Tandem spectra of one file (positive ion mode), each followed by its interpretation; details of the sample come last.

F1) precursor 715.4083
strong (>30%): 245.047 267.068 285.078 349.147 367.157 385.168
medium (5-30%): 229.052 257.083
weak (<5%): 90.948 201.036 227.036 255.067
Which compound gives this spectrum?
Unassigned. Retention time: 9.9 min.

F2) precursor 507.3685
strong (>30%): 79.055 [C6H7+] 81.070 [C6H9+] 91.054 [C7H7+] 93.070 [C7H9+] 95.086 [C7H11+] 105.070 [C8H9+] 107.086 [C8H11+] 109.101 [C8H13+] 119.086 [C9H11+] 121.101 [C9H13+] 131.086 [C10H11+] 133.101 [C10H13+] 147.117 [C11H15+] 177.128 [C12H17O+] 277.216 [C18H29O2+] 295.227 [C18H31O3+] 471.348 [C30H47O4+ (2 H2O lost)] 489.358 [C30H49O5+ (H2O lost)]
Identity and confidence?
The ion is C30H51O6+. Retention time: 9.9 min.

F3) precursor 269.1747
strong (>30%): 79.054 [C6H7+ (C9H18O4 lost)] 81.070 [C6H9+ (C9H16O4 lost)] 93.070 [C7H9+ (C8H16O4 lost)] 95.086 [C7H11+ (C8H14O4 lost)] 101.023 [C4H5O3+ (C11H20O lost)] 107.086 [C8H11+ (C7H14O4 lost)] 127.039 [C6H7O3+ (C9H18O lost)] 149.133 [C11H17+ (C4H8O4 lost)] 159.117 [C12H15+ (C3H10O4 lost)] 233.118 251.128 269.174 [precursor]
medium (5-30%): 83.086 [C6H11+ (C9H14O4 lost)] 91.054 [C7H7+ (C8H18O4 lost)] 97.065 [C6H9O+ (C9H16O3 lost)] 121.101 [C9H13+ (C6H12O4 lost)] 133.101 [C10H13+ (C5H12O4 lost)] 205.122 [C13H17O2+ (C2H8O2 lost)]
What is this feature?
The ion is C15H25O4+. Retention time: 9.8 min.

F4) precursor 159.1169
strong (>30%): 117.070 [C9H9+ (C3H6 lost)] 131.086 [C10H11+ (C2H4 lost)] 159.117 [precursor]
medium (5-30%): 79.054 [C6H7+ (C6H8 lost)] 81.070 [C6H9+ (C6H6 lost)] 91.054 [C7H7+ (C5H8 lost)] 105.070 [C8H9+ (C4H6 lost)]
weak (<5%): 93.070 [C7H9+ (C5H6 lost)] 129.070 [C10H9+ (C2H6 lost)] 144.094 157.102
What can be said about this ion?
The ion is C12H15+. Retention time: 9.9 min.

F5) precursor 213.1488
strong (>30%): 79.055 [C6H7+ (C6H14O3 lost)] 81.070 [C6H9+ (C6H12O3 lost)] 93.070 [C7H9+ (C5H12O3 lost)] 95.086 [C7H11+ (C5H10O3 lost)] 107.086 [C8H11+ (C4H10O3 lost)] 149.133 [C11H17+ (CH2O2 + H2O lost)]
medium (5-30%): 83.086 [C6H11+ (C6H10O3 lost)] 91.054 [C7H7+ (C5H14O3 lost)] 95.049 [C6H7O+ (C6H14O2 lost)] 97.065 [C6H9O+ (C6H12O2 lost)] 117.070 [C9H9+ (C3H12O3 lost)] 121.101 [C9H13+ (C3H8O3 lost)] 131.086 [C10H11+ (C2H10O3 lost)] 133.101 [C10H13+ (C2H8O3 lost)] 135.117 [C10H15+ (C2H6O3 lost)] 159.117 [C12H15+ (3 H2O lost)] 177.128 [C12H17O+ (2 H2O lost)] 195.138 [C12H19O2+ (H2O lost)]
What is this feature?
The ion is C12H21O3+. Retention time: 9.9 min.

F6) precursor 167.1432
strong (>30%): 81.070 [C6H9+ (C5H10O lost)] 83.086 [C6H11+ (C5H8O lost)] 93.070 [C7H9+ (C4H10O lost)] 107.086 [C8H11+ (C3H8O lost)] 149.133 [C11H17+ (H2O lost)] 167.143 [precursor]
medium (5-30%): 71.050 [C4H7O+ (C7H12 lost)] 79.055 [C6H7+ (C5H12O lost)] 84.960 85.065 [C5H9O+ (C6H10 lost)] 91.054 [C7H7+ (C4H12O lost)] 95.086 [C7H11+ (C4H8O lost)] 97.065 [C6H9O+ (C5H10 lost)] 97.101 [C7H13+ (C4H6O lost)] 109.101 [C8H13+ (C3H6O lost)] 111.081 [C7H11O+ (C4H8 lost)] 121.101 [C9H13+ (C2H6O lost)] 123.117 [C9H15+ (C2H4O lost)]
What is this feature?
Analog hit: 10-Hydroxydecanoic acid | O=C(O)CCCCCCCCCO | [M+H-2H2O]+ | delta +14.0157 | +CH2. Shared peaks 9, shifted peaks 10. That gives C11H19O+. Probably one more CH2 (methylated form or homolog); the site is not known. The scaffold is a hypothesis. Retention time: 9.9 min.

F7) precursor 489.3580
strong (>30%): 81.070 [C6H9+] 453.337 [C30H45O3+ (2 H2O lost)] 471.348 [C30H47O4+ (H2O lost)] 489.357 [precursor]
medium (5-30%): 79.055 [C6H7+] 91.054 [C7H7+] 93.070 [C7H9+] 95.049 [C6H7O+] 95.086 [C7H11+] 105.070 [C8H9+] 107.086 [C8H11+] 117.070 [C9H9+] 119.086 [C9H11+] 121.101 [C9H13+] 131.086 [C10H11+] 145.101 [C11H13+] 151.112 [C10H15O+] 435.327 [C30H43O2+ (3 H2O lost)]
What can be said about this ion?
The ion is C30H49O5+. May be an in-source fragment of F2. Retention time: 9.9 min.

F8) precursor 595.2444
strong (>30%): 121.065 [C8H9O+] 171.044 [C11H7O2+] 277.086 [C18H13O3+] 295.096 [C18H15O4+] 321.076 [C19H13O5+] 432.181 [C26H26NO5+ (C9H9NO2 lost)]
medium (5-30%): 93.070 [C7H9+] 138.092 [C8H12NO+] 147.044 [C9H7O2+] 164.071 [C9H10NO2+] 207.081 [C15H11O+] 234.068 235.076 [C16H11O2+] 262.063 263.070 [C17H11O3+] 278.057 [C17H10O4+•] 293.081 [C18H13O4+] 458.160 [C27H24NO6+ (C8H11NO lost)]
Which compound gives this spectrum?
Ion C35H35N2O7+, likely [M+H]+ of C35H34N2O7; structure open. Retention time: 10.0 min.
Candidates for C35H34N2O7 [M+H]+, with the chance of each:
- COc1cc(C2Oc3ccc(C=CC(=O)NCCc4ccc(O)cc4)cc3C2C(=O)NCCc2ccc(O)cc2)ccc1O (48%)
- something else (52%)

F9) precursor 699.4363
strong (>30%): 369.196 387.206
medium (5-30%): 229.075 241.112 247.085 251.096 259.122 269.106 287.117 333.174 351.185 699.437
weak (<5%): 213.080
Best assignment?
Unknown. Retention time: 9.9 min.

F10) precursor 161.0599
strong (>30%): 115.054 [C9H7+ (CH2O2 lost)] 117.070 [C9H9+ (CO2 lost)] 143.049 [C10H7O+ (H2O lost)] 161.060 [precursor]
medium (5-30%): 105.070 [C8H9+ (C2O2 lost)] 133.065 [C9H9O+ (CO lost)]
weak (<5%): 91.054 [C7H7+ (C3H2O2 lost)]
Annotation?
Ion C10H9O2+, likely [M+H]+ of C10H8O2; structure open. Retention time: 10.0 min.

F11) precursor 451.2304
strong (>30%): 203.053 [C6H12NaO6+] 451.231 [precursor]
medium (5-30%): 109.101 [C8H13+] 137.046 137.096 [C9H13O+] 201.037 [C6H10NaO6+] 257.139 [C13H21O5+ (C9H15NaO3 lost)] 271.167 [C16H24NaO2+ (C6H12O6 lost)]
weak (<5%): 81.070 [C6H9+]
What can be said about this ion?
Ion C22H36NaO8+, likely [M+Na]+ of C22H36O8; structure open. Retention time: 9.8 min.

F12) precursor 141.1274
strong (>30%): 71.050 [C4H7O+ (C5H10 lost)] 71.086 [C5H11+ (C4H6O lost)] 99.081 [C6H11O+ (C3H6 lost)] 141.128 [precursor]
medium (5-30%): 81.070 [C6H9+ (C3H8O lost)] 95.086 [C7H11+ (C2H6O lost)] 113.964 118.967
weak (<5%): 72.937
Annotation?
The ion is C9H17O+. Retention time: 9.8 min.

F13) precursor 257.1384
strong (>30%): 109.101 [C8H13+ (C5H8O5 lost)] 137.096 [C9H13O+ (C4H8O4 lost)] 165.091 [C10H13O2+ (C3H8O3 lost)] 257.138 [precursor]
medium (5-30%): 81.070 [C6H9+ (C7H12O5 lost)] 95.086 [C7H11+ (C6H10O5 lost)] 119.086 [C9H11+ (C4H10O5 lost)] 145.101 [C11H13+ (C2H8O5 lost)] 155.107 [C9H15O2+ (C4H6O3 lost)] 239.128 [C13H19O4+ (H2O lost)]
weak (<5%): 93.070 [C7H9+ (C6H12O5 lost)]
Identity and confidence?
The ion is C13H21O5+. Retention time: 9.8 min.

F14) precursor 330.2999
strong (>30%): 81.070 [C6H9+] 109.101 [C8H13+] 173.117 [C9H17O3+ (C10H23N lost)] 294.279 [C19H36NO+ (2 H2O lost)] 312.290 [C19H38NO2+ (H2O lost)] 330.300 [precursor]
medium (5-30%): 79.055 [C6H7+] 83.086 [C6H11+] 91.054 [C7H7+] 93.070 [C7H9+] 95.086 [C7H11+] 97.101 [C7H13+] 107.086 [C8H11+] 125.096 [C8H13O+] 155.107 [C9H15O2+ (C10H25NO lost)] 189.112 277.216 295.227
Annotation?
Ion formula probably C19H40NO3+. Retention time: 9.9 min.

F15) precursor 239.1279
strong (>30%): 109.101 [C8H13+ (C5H6O4 lost)] 137.096 [C9H13O+ (C4H6O3 lost)] 165.091 [C10H13O2+ (C3H6O2 lost)] 239.128 [precursor]
medium (5-30%): 79.055 [C6H7+ (C7H12O4 lost)] 81.070 [C6H9+ (C7H10O4 lost)] 87.044 [C4H7O2+ (C9H12O2 lost)] 91.054 [C7H7+ (C6H12O4 lost)] 93.070 [C7H9+ (C6H10O4 lost)] 95.049 [C6H7O+ (C7H12O3 lost)] 95.086 [C7H11+ (C6H8O4 lost)] 105.070 [C8H9+ (C5H10O4 lost)] 107.086 [C8H11+ (C5H8O4 lost)] 119.086 [C9H11+ (C4H8O4 lost)] 123.081 [C8H11O+ (C5H8O3 lost)] 133.101 [C10H13+ (C3H6O4 lost)] 175.148 221.154
Identity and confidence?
The ion is C13H19O4+. Retention time: 9.8 min.

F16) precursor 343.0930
strong (>30%): 242.045 [C13H8NO4+ (C4H7NO2 lost)] 280.060 [C16H10NO4+ (CH5NO2 lost)] 325.082 [C17H13N2O5+ (H2O lost)] 343.093 [precursor]
medium (5-30%): 84.045 [C4H6NO+] 214.050 [C12H8NO3+ (C5H7NO3 lost)] 230.045 [C12H8NO4+ (C5H7NO2 lost)] 244.061 [C13H10NO4+ (C4H5NO2 lost)] 252.066 [C15H10NO3+ (C2H5NO3 lost)] 256.061 [C14H10NO4+ (C3H5NO2 lost)] 257.056 [C13H9N2O4+ (C4H6O2 lost)] 269.056 [C14H9N2O4+ (C3H6O2 lost)] 279.076 [C16H11N2O3+ (CH2O2 + H2O lost)] 281.056 [C15H9N2O4+ (C2H6O2 lost)] 281.092 [C16H13N2O3+ (CH2O3 lost)] 283.071 [C15H11N2O4+ (C2H4O2 lost)] 297.087 [C16H13N2O4+ (CH2O2 lost)]
weak (<5%): 270.063
Identity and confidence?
Ion C17H15N2O6+, likely [M+H]+ of C17H14N2O6; structure open. Retention time: 10.0 min.

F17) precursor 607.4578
strong (>30%): 79.055 [C6H7+] 81.070 [C6H9+] 83.086 [C6H11+] 91.054 [C7H7+] 93.070 [C7H9+] 95.086 [C7H11+] 97.101 [C7H13+] 105.070 [C8H9+] 107.086 [C8H11+] 109.101 [C8H13+] 119.086 [C9H11+] 121.101 [C9H13+] 125.096 [C8H13O+] 133.101 [C10H13+] 277.216 [C18H29O2+] 293.211 [C18H29O3+] 571.436 [C36H59O5+ (2 H2O lost)] 589.447 [C36H61O6+ (H2O lost)]
What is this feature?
Formula C36H62O7 ([M+H]+), rings plus double bonds: 6. No structure assigned. Retention time: 9.9 min.

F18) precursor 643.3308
strong (>30%): 365.106 [C12H22NaO11+] 643.332 [precursor]
medium (5-30%): 363.091 [C12H20NaO11+]
What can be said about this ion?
Ion C30H52NaO13+, likely [M+Na]+ of C30H52O13; structure open. Retention time: 10.0 min.

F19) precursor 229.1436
strong (>30%): 109.101 [C8H13+ (C4H8O4 lost)] 229.143 [precursor]
medium (5-30%): 81.070 [C6H9+ (C6H12O4 lost)] 83.086 [C6H11+ (C6H10O4 lost)] 91.054 [C7H7+ (C5H14O4 lost)] 95.086 [C7H11+ (C5H10O4 lost)] 119.086 [C9H11+ (C3H10O4 lost)] 137.096 [C9H13O+ (C3H8O3 lost)] 155.107 [C9H15O2+ (C3H6O2 lost)] 173.118 [C9H17O3+ (C3H4O lost)]
weak (<5%): 93.070 [C7H9+ (C5H12O4 lost)] 111.080 [C7H11O+ (C5H10O3 lost)]
Annotation?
Ion C12H21O4+, likely [M+H]+ of C12H20O4; structure open. Retention time: 9.8 min.

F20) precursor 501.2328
strong (>30%): 95.049 [C6H7O+] 235.170 [C15H23O2+] 253.180 [C15H25O3+]
medium (5-30%): 93.070 [C7H9+] 95.086 [C7H11+] 105.070 [C8H9+] 107.086 [C8H11+] 109.101 [C8H13+] 119.086 [C9H11+] 121.101 [C9H13+] 123.117 [C9H15+] 127.039 [C6H7O3+] 133.101 [C10H13+] 145.101 [C11H13+] 189.164 [C14H21+] 193.159 [C13H21O+] 205.159 [C14H21O+] 217.159 [C15H21O+]
What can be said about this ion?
Ion C24H37O11+, likely [M+H]+ of C24H36O11; structure open. Retention time: 9.9 min.

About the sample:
Species: Solanum lycopersicum
Instrument: Q Exactive
Method: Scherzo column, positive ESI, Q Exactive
Material: Mesocarp
Extract: methanol-water (1:1)
Data set: Tomato Endophyte Positive Mode
